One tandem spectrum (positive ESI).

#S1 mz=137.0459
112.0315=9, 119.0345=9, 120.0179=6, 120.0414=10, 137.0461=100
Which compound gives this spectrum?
Ion C5H5N4O+, likely [M+H]+ of C5H4N4O; structure open. tR 1.4 min.
Peak formulas, by exact mass: 137.0461 C5H5N4O+ precursor; 119.0345 C5H3N4+ (H2O lost)
Possible structures for C5H4N4O [M+H]+ (probability): Allopurinol, Oc1ncnc2n[nH]cc12 (0.30); 9-hydroxypurine, On1cnc2cncnc21 (0.06); 2-Hydroxypurine, O=c1ncc2[nH]cnc2[nH]1 (0.04); something else (0.60)

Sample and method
Organism: Mus musculus
MS platform: maXis
This injection: extract: ethanol-water (9:1); time: 11 months; material: feces; antibiotics: none; genotype: wild type; strain: C57Bl/6; method: reverse phase C18, ESI positive, maXis Impact HD; health: NASH, obesity, HCC; treatment: high-fat diet
Dataset: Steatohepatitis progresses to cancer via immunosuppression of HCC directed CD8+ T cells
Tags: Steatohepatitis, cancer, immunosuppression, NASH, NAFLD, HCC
